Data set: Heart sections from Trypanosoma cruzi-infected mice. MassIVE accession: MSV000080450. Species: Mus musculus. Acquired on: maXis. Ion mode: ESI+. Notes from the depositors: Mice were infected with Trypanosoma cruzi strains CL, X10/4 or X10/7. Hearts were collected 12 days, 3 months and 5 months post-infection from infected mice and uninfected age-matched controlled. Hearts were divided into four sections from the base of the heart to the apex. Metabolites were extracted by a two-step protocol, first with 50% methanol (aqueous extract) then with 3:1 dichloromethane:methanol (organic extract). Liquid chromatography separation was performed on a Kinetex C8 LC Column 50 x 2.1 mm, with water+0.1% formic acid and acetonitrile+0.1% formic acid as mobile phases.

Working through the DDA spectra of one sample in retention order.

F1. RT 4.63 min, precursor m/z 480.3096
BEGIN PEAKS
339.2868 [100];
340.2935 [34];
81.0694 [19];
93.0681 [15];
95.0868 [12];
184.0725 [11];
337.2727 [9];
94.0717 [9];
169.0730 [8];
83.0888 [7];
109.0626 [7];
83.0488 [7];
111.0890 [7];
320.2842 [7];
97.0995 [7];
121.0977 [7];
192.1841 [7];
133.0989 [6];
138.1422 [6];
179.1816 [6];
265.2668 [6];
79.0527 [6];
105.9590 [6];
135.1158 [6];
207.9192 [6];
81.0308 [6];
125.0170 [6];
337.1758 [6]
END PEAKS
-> The ion is C23H47NO7P+. Likely class: Glycerophospholipids.
Annotated peaks: m/z 79.0527 C6H7+; m/z 81.0694 C6H9+; m/z 83.0488 C5H7O+; m/z 93.0681 C7H9+; m/z 97.0995 C7H13+; m/z 135.1158 C10H15+; m/z 337.1758 C15H30O6P+; m/z 337.2727 C21H37O3+; m/z 339.2868 C21H39O3+

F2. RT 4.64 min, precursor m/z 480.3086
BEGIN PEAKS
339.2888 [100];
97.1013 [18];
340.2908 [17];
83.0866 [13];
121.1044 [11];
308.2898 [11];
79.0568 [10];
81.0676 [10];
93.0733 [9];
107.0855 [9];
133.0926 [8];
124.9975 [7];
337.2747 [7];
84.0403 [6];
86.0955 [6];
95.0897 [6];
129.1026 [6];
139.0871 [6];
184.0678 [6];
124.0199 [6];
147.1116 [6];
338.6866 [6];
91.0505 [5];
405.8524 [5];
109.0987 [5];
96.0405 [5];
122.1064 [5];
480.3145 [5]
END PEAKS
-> The ion is C23H47NO7P+. Likely class: Glycerophospholipids.
Annotated peaks: m/z 86.0955 C5H12N+; m/z 97.1013 C7H13+; m/z 107.0855 C8H11+; m/z 339.2888 C21H39O3+

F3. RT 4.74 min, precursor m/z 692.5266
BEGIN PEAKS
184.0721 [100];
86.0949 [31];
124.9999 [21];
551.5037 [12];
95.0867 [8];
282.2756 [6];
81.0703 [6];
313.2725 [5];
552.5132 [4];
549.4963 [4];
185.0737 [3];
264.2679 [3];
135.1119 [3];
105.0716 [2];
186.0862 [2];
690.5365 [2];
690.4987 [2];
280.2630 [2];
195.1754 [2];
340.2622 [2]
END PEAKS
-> The ion is C37H75NO8P+. Likely class: Glycerophospholipids.
Annotated peaks: m/z 81.0703 C6H9+; m/z 86.0949 C5H12N+; m/z 282.2756 C18H36NO+; m/z 313.2725 C19H37O3+; m/z 551.5037 C35H67O4+

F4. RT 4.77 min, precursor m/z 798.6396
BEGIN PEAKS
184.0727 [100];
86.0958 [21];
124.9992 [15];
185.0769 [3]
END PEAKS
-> [M+H]+ of PC O-38:3, C46H88NO7P (rule-based lipid annotation).
Annotated peaks: m/z 86.0958 C5H12N+

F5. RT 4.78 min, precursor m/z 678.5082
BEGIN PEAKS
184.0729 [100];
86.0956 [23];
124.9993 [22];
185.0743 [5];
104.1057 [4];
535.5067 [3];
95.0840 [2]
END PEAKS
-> Level 3: PC 28:0 | C36H72NO8P | [M+H]+.
Annotated peaks: m/z 86.0956 C5H12N+

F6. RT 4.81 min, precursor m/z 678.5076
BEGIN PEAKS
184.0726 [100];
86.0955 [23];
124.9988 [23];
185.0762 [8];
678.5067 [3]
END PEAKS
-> Lipid: PC 28:0 (C36H72NO8P, [M+H]+).
Annotated peaks: m/z 86.0955 C5H12N+; m/z 678.5067 C36H73NO8P+ precursor

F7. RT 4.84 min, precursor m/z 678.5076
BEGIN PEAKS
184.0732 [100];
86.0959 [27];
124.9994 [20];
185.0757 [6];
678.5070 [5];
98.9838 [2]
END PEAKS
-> PC 28:0, C36H72NO8P, [M+H]+; phosphatidylcholine by its class-specific fragments.
Annotated peaks: m/z 86.0959 C5H12N+; m/z 678.5070 C36H73NO8P+ precursor

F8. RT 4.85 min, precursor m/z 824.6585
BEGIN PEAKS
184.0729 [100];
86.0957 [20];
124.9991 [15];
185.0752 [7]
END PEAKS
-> Ion C48H91NO7P+, likely [M+H]+ of C48H90NO7P; structure open. Likely class: Glycerophospholipids.
Annotated peaks: m/z 86.0957 C5H12N+

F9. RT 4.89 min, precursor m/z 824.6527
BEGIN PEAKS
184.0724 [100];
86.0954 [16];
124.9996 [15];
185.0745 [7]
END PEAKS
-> ether phosphatidylcholine; PC O-40:4; C48H90NO7P; [M+H]+. Only the total of carbons and double bonds is known.
Annotated peaks: m/z 86.0954 C5H12N+

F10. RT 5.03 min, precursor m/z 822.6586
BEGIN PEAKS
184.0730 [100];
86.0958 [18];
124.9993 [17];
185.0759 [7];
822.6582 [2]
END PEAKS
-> Unknown.

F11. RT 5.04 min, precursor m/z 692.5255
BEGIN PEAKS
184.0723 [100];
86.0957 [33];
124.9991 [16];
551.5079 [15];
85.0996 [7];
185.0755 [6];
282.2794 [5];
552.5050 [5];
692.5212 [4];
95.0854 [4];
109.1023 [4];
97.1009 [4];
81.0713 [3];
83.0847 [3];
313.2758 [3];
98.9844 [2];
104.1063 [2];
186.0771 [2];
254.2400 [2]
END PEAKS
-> The ion is C37H75NO8P+. Likely class: Glycerophospholipids.
Annotated peaks: m/z 85.0996 C6H13+; m/z 86.0957 C5H12N+; m/z 692.5212 C37H75NO8P+ precursor

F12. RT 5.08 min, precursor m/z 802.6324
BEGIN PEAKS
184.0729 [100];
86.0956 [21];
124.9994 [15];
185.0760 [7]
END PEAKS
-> Lipid: PC 37:1 (C45H88NO8P, [M+H]+).
Annotated peaks: m/z 86.0956 C5H12N+

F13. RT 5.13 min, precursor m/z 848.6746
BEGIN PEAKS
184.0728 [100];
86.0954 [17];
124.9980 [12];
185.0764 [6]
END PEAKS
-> No confident match or formula.

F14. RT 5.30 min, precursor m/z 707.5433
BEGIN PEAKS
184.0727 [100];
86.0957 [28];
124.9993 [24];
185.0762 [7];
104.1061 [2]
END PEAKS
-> No confident match or formula.

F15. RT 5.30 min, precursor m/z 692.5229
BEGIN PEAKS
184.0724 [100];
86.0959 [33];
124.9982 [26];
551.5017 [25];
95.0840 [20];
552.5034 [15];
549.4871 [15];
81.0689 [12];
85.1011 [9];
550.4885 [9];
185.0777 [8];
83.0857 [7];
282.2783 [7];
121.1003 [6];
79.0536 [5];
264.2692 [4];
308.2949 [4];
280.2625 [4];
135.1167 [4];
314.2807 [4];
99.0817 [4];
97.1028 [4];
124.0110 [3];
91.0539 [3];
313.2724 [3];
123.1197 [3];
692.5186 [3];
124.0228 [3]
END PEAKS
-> The ion is C37H75NO8P+. Likely class: Glycerophospholipids.
Annotated peaks: m/z 79.0536 C6H7+; m/z 81.0689 C6H9+; m/z 83.0857 C6H11+; m/z 85.1011 C6H13+; m/z 86.0959 C5H12N+; m/z 95.0840 C7H11+; m/z 121.1003 C9H13+; m/z 280.2625 C18H34NO+; m/z 282.2783 C18H36NO+; m/z 308.2949 C20H38NO+; m/z 549.4871 C35H65O4+; m/z 550.4885 C31H69NO4P+; m/z 551.5017 C35H67O4+; m/z 692.5186 C37H75NO8P+ precursor

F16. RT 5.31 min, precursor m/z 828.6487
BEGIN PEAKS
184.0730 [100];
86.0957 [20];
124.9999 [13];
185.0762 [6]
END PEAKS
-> The ion is C47H91NO8P+. Likely class: Glycerophospholipids.
Annotated peaks: m/z 86.0957 C5H12N+

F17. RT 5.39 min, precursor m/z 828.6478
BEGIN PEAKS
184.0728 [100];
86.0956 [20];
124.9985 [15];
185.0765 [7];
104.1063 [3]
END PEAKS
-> The ion is C47H91NO8P+. Likely class: Glycerophospholipids.
Annotated peaks: m/z 86.0956 C5H12N+

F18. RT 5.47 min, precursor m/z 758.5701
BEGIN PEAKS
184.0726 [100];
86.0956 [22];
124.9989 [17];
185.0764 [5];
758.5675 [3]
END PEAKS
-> [M+H]+ of PC 34:2, C42H80NO8P (rule-based lipid annotation).
Annotated peaks: m/z 86.0956 C5H12N+; m/z 758.5675 C42H81NO8P+ precursor

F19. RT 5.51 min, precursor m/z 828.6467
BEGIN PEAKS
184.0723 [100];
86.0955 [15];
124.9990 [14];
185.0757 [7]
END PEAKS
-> The ion is C47H91NO8P+. Likely class: Glycerophospholipids.
Annotated peaks: m/z 86.0955 C5H12N+

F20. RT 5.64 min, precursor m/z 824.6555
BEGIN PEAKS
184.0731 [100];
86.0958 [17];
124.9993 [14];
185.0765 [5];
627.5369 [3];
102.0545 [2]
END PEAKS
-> [M+H]+ of PC O-40:4, C48H90NO7P (rule-based lipid annotation).
Annotated peaks: m/z 86.0958 C5H12N+

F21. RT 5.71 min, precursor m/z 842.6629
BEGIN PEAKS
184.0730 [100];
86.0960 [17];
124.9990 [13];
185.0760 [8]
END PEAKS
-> [M+H]+ of PC 40:2, C48H92NO8P (rule-based lipid annotation).
Annotated peaks: m/z 86.0960 C5H12N+

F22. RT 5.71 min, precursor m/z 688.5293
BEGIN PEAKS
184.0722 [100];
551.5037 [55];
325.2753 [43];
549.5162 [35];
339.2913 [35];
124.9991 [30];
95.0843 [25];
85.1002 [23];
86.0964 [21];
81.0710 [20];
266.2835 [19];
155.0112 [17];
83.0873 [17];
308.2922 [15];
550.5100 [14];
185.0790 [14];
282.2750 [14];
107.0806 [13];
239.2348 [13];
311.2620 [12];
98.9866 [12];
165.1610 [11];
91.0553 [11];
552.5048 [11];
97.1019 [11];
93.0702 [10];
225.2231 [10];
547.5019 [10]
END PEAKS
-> ether phosphatidylcholine; PC O-30:2; C38H74NO7P; [M+H]+.
Annotated peaks: m/z 85.1002 C6H13+; m/z 86.0964 C5H12N+; m/z 93.0702 C7H9+; m/z 95.0843 C7H11+; m/z 239.2348 C16H31O+; m/z 266.2835 C18H36N+; m/z 282.2750 C18H36NO+; m/z 308.2922 C20H38NO+; m/z 325.2753 C23H35N+•; m/z 339.2913 C24H37N+•; m/z 547.5019 C36H67O3+; m/z 551.5037 C35H67O4+
